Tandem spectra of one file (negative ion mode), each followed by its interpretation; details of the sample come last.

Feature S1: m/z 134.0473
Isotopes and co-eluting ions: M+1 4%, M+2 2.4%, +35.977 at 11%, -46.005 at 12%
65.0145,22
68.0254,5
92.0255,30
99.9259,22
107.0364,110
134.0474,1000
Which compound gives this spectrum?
The ion is C5H4N5-. Observed at 227 s. Energy setting: 77.
Peak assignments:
134.0474 C5H4N5- (precursor)
107.0364 C4H3N4-
92.0255 C4H2N3-
65.0145 C3HN2-

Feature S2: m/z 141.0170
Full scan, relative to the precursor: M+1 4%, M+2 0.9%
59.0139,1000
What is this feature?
The ion is C4H6NaO4-. This ion alone may not settle the call. Observed at 228 s. Energy setting: 77.
Peak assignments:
59.0139 C2H3O2-

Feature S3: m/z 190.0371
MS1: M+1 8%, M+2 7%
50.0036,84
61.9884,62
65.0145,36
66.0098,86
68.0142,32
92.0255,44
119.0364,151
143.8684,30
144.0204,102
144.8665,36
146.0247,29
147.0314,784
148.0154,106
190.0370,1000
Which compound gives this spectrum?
Likely formula C7H5N5O2 ([M-H]-, ion C7H4N5O2-). Observed at 228 s. Energy setting: 77.
Structure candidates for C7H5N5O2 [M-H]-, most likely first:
2-amino-4-oxo-1H-pteridine-6-carbaldehyde, Nc1nc(=O)c2nc(C=O)cnc2[nH]1 35%
7-amino-8H-pyrazino[2,3-e][1,3]diazepine-5,9-dione, Nc1nc(=O)c2nccnc2c(=O)[nH]1 9%
ADG, NC(=O)C1=C2C(=O)N=C(N)N=C2N=C1 4%
2-amino-7-methylpteridine-4,6-dione, CC1=NC2=NC(N)=NC(=O)C2=NC1=O 4%
other 48%
Peak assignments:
190.0370 C7H4N5O2- (precursor)
119.0364 C5H3N4-
92.0255 C4H2N3-
68.0142 C3H2NO-
65.0145 C3HN2-
50.0036 C3N-

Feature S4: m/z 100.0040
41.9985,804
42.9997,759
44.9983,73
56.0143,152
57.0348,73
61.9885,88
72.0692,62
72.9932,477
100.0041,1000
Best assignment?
The ion is C3H2NO3-. Observed at 230 s. Energy setting: 77.
Peak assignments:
100.0041 C3H2NO3- (precursor)
72.9932 C2HO3-
56.0143 C2H2NO-
44.9983 CHO2-
41.9985 CNO-

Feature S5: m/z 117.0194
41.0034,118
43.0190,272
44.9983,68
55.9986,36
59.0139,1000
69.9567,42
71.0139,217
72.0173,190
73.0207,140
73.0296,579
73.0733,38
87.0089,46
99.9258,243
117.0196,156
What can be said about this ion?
The ion is C4H5O4-. Observed at 230 s. Energy setting: 77.
Peak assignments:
117.0196 C4H5O4- (precursor)
87.0089 C3H3O3-
73.0296 C3H5O2-
71.0139 C3H3O2-
59.0139 C2H3O2-
44.9983 CHO2-
43.0190 C2H3O-
41.0034 C2HO-

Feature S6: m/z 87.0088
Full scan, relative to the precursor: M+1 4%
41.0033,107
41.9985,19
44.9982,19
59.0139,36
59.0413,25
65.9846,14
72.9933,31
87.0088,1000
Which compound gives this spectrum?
The ion is C3H3O3-. Observed at 231 s. Energy setting: 77.
Peak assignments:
87.0088 C3H3O3- (precursor)
72.9933 C2HO3-
59.0139 C2H3O2-
44.9982 CHO2-
41.0033 C2HO-

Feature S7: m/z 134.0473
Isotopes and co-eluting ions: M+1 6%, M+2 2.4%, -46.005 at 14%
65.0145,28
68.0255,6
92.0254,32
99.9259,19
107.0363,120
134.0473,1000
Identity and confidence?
The ion is C5H4N5-. Observed at 232 s. Energy setting: 77.
Peak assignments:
134.0473 C5H4N5- (precursor)
107.0363 C4H3N4-
92.0254 C4H2N3-
65.0145 C3HN2-

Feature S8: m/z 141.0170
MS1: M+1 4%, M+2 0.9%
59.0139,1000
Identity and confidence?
The ion is C4H6NaO4-. This ion alone may not settle the call. Observed at 233 s. Energy setting: 77.
Peak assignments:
59.0139 C2H3O2-

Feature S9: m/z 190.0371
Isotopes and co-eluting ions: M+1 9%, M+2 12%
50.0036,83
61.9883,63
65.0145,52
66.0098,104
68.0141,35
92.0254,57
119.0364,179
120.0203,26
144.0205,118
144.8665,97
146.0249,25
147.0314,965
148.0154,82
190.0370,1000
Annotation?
Likely formula C7H5N5O2 ([M-H]-, ion C7H4N5O2-). Observed at 233 s. Energy setting: 77.
Structure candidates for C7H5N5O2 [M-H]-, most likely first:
2-amino-4-oxo-1H-pteridine-6-carbaldehyde, Nc1nc(=O)c2nc(C=O)cnc2[nH]1 35%
7-amino-8H-pyrazino[2,3-e][1,3]diazepine-5,9-dione, Nc1nc(=O)c2nccnc2c(=O)[nH]1 9%
ADG, NC(=O)C1=C2C(=O)N=C(N)N=C2N=C1 4%
2-amino-7-methylpteridine-4,6-dione, CC1=NC2=NC(N)=NC(=O)C2=NC1=O 4%
other 48%
Peak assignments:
190.0370 C7H4N5O2- (precursor)
119.0364 C5H3N4-
92.0254 C4H2N3-
65.0145 C3HN2-
50.0036 C3N-

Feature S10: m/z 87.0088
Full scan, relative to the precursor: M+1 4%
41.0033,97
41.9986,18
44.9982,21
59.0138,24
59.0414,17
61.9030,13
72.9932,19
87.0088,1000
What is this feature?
The ion is C3H3O3-. Observed at 235 s. Energy setting: 77.
Peak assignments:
87.0088 C3H3O3- (precursor)
72.9932 C2HO3-
59.0138 C2H3O2-
44.9982 CHO2-
41.0033 C2HO-

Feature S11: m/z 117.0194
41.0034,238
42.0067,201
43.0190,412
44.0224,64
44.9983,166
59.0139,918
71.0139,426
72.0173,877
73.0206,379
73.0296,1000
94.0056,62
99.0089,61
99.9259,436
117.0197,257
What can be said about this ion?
The ion is C4H5O4-. Observed at 235 s. Energy setting: 77.
Peak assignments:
117.0197 C4H5O4- (precursor)
99.0089 C4H3O3-
73.0296 C3H5O2-
71.0139 C3H3O2-
59.0139 C2H3O2-
44.9983 CHO2-
43.0190 C2H3O-
41.0034 C2HO-

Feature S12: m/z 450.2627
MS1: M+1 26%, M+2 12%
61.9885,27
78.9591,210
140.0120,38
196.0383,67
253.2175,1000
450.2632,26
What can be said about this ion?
LPE 16:1, C21H42NO7P, [M-H]-; lysophosphatidylethanolamine by its class-specific fragments. The chain is known only by its carbons and double bonds. Observed at 236 s. Energy setting: 77.
Peak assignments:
450.2632 C21H41NO7P- (precursor)
253.2175 C16H29O2-
196.0383 C5H11NO5P-
78.9591 O3P-

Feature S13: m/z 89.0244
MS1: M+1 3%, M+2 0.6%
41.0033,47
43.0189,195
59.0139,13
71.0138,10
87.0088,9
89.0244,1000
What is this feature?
The ion is C3H5O3-. Observed at 236 s. Energy setting: 77.
Peak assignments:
89.0244 C3H5O3- (precursor)
71.0138 C3H3O2-
59.0139 C2H3O2-
43.0189 C2H3O-
41.0033 C2HO-

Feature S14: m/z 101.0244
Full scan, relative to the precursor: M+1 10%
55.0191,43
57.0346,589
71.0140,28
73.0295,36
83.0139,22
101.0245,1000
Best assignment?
The ion is C4H5O3-. Observed at 237 s. Energy setting: 77.
Peak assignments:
101.0245 C4H5O3- (precursor)
73.0295 C3H5O2-
71.0140 C3H3O2-
57.0346 C3H5O-
55.0191 C3H3O-

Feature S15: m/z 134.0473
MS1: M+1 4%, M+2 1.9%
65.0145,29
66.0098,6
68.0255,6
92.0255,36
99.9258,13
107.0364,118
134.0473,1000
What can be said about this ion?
Adenine, C5H5N5, [M-H]-, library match (level 2). SMILES Nc1ncnc2nc[nH]c12. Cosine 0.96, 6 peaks. Observed at 237 s. Energy setting: 77.
Peak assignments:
134.0473 C5H4N5- (precursor)
107.0364 C4H3N4-
92.0255 C4H2N3-
65.0145 C3HN2-

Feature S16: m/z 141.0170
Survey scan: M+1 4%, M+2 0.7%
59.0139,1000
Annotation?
The ion is C4H6NaO4-. This ion alone may not settle the call. Observed at 237 s. Energy setting: 77.
Peak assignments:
59.0139 C2H3O2-

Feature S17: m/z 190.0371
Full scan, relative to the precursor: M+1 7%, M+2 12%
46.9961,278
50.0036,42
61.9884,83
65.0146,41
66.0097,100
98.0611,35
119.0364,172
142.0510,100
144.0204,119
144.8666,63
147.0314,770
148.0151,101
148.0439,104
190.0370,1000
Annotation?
The ion is C7H4N5O2-. Observed at 238 s. Energy setting: 77.
Peak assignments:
190.0370 C7H4N5O2- (precursor)
119.0364 C5H3N4-
65.0146 C3HN2-
50.0036 C3N-

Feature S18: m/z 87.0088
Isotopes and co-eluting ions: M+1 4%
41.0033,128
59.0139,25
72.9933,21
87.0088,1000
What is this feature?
The ion is C3H3O3-. Observed at 239 s. Energy setting: 77.
Peak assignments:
87.0088 C3H3O3- (precursor)
72.9933 C2HO3-
59.0139 C2H3O2-
41.0033 C2HO-

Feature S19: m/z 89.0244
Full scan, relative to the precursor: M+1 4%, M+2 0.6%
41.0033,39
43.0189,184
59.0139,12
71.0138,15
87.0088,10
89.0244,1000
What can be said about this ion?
The ion is C3H5O3-. Observed at 241 s. Energy setting: 77.
Peak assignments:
89.0244 C3H5O3- (precursor)
71.0138 C3H3O2-
59.0139 C2H3O2-
43.0189 C2H3O-
41.0033 C2HO-

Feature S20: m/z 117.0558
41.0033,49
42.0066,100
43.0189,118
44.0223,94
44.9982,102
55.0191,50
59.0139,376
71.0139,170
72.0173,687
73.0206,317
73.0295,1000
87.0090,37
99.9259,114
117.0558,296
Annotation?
The ion is C5H9O3-. Observed at 241 s. Energy setting: 77.
Peak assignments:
117.0558 C5H9O3- (precursor)
73.0295 C3H5O2-
71.0139 C3H3O2-
59.0139 C2H3O2-
55.0191 C3H3O-
44.9982 CHO2-
43.0189 C2H3O-
41.0033 C2HO-

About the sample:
Sample origin: Mus musculus
Mass spectrometer: Thermo orbitrap exploris 240
Run details: genotype: MBC knockout; time: 24 h; material: differentiated brown adipocytes; treatment: 13C-labelled BCAA (Leu, Ile, Val) tracer; chromatography: HILIC; ACQUITY UPLC BEH Amide (100 × 2.1mm, 1.7um); Cell
Dataset: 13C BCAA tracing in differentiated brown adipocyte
